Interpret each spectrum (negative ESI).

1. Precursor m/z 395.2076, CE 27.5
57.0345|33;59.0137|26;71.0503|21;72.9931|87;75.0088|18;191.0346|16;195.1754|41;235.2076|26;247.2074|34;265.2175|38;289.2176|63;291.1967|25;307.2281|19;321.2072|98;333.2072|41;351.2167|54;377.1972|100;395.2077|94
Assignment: Likely formula C21H32O7 ([M-H]-, ion C21H31O7-).
Assigned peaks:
- 57.0345: C3H5O-
- 59.0137: C2H3O2-
- 71.0503: C4H7O-
- 72.9931: C2HO3-
- 75.0088: C2H3O3-
- 191.0346: C10H7O4-
- 195.1754: C13H23O-
- 235.2076: C16H27O- (loss of C5H4O6)
- 247.2074: C17H27O- (loss of C4H4O6)
- 265.2175: C17H29O2- (loss of C4H2O5)
- 289.2176: C19H29O2- (loss of C2H2O5)
- 291.1967: C18H27O3- (loss of C3H4O4)
- 307.2281: C19H31O3- (loss of C2O4)
- 321.2072: C19H29O4- (loss of C2H2O3)
- 333.2072: C20H29O4- (loss of CH2O3)
- 377.1972: C21H29O6- (loss of H2O)
- 395.2077: C21H31O7- (precursor)

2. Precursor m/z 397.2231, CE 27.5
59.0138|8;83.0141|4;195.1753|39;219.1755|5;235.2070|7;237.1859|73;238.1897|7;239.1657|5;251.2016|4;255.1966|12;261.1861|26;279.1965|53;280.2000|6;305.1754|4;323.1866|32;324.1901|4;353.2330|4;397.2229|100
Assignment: The ion is C21H33O7-.
Assigned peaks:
- 59.0138: C2H3O2-
- 83.0141: C4H3O2-
- 195.1753: C13H23O-
- 219.1755: C15H23O- (loss of C6H10O6)
- 235.2070: C16H27O- (loss of C5H6O6)
- 237.1859: C15H25O2- (loss of C6H8O5)
- 239.1657: C14H23O3- (loss of C7H10O4)
- 251.2016: C16H27O2- (loss of C5H6O5)
- 255.1966: C15H27O3- (loss of C6H6O4)
- 261.1861: C17H25O2- (loss of C4H8O5)
- 279.1965: C17H27O3- (loss of C4H6O4)
- 323.1866: C18H27O5- (loss of C3H6O2)
- 397.2229: C21H33O7- (precursor)

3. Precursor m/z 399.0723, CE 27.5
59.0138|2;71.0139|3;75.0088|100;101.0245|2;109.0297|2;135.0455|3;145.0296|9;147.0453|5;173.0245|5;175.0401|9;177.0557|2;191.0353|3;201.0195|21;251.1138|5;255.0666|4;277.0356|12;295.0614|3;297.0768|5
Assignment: Likely formula C20H16O9 ([M-H]-, ion C20H15O9-).
Assigned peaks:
- 75.0088: C2H3O3-
- 145.0296: C9H5O2-
- 147.0453: C9H7O2-
- 175.0401: C10H7O3-
- 255.0666: C15H11O4- (loss of C5H4O5)
- 277.0356: C13H9O7- (loss of C7H6O2)
- 297.0768: C17H13O5- (loss of C3H2O4)

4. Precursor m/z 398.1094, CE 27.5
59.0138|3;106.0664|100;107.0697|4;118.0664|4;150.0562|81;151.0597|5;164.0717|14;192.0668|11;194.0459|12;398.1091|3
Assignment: Level 4: C17H21NO10 | [M-H]-.
Assigned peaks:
- 106.0664: C7H8N-
- 150.0562: C8H8NO2-
- 164.0717: C9H10NO2-
- 192.0668: C10H10NO3-
- 194.0459: C9H8NO4-
- 398.1091: C17H20NO10- (precursor)

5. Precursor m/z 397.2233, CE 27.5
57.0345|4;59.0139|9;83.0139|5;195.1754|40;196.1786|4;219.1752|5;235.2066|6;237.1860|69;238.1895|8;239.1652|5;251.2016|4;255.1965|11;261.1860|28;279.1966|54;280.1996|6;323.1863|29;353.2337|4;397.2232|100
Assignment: The ion is C21H33O7-.
Assigned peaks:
- 57.0345: C3H5O-
- 59.0139: C2H3O2-
- 83.0139: C4H3O2-
- 195.1754: C13H23O-
- 219.1752: C15H23O- (loss of C6H10O6)
- 235.2066: C16H27O- (loss of C5H6O6)
- 237.1860: C15H25O2- (loss of C6H8O5)
- 239.1652: C14H23O3- (loss of C7H10O4)
- 251.2016: C16H27O2- (loss of C5H6O5)
- 255.1965: C15H27O3- (loss of C6H6O4)
- 261.1860: C17H25O2- (loss of C4H8O5)
- 279.1966: C17H27O3- (loss of C4H6O4)
- 353.2337: C20H33O5- (loss of CO2)
- 397.2232: C21H33O7- (precursor)

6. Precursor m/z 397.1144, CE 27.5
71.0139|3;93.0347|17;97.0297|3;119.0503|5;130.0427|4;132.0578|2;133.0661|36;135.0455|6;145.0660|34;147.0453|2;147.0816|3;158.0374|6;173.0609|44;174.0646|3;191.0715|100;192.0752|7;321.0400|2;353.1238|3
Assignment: Likely formula C18H22O10 ([M-H]-, ion C18H21O10-).
Assigned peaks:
- 93.0347: C6H5O-
- 119.0503: C8H7O-
- 133.0661: C9H9O-
- 135.0455: C8H7O2-
- 145.0660: C10H9O-
- 173.0609: C11H9O2-
- 191.0715: C11H11O3-

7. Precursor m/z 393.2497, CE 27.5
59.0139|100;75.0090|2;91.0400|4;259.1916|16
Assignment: The ion is C19H37O8-.
Assigned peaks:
- 59.0139: C2H3O2-
- 259.1916: C14H27O4- (loss of C5H10O4)

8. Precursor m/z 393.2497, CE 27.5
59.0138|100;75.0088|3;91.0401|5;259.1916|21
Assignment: The ion is C19H37O8-.
Assigned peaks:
- 59.0138: C2H3O2-
- 91.0401: C3H7O3-
- 259.1916: C14H27O4- (loss of C5H10O4)

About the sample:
Study organism: Nephrolepis auriculata
Mass spectrometer: Q Exactive
Data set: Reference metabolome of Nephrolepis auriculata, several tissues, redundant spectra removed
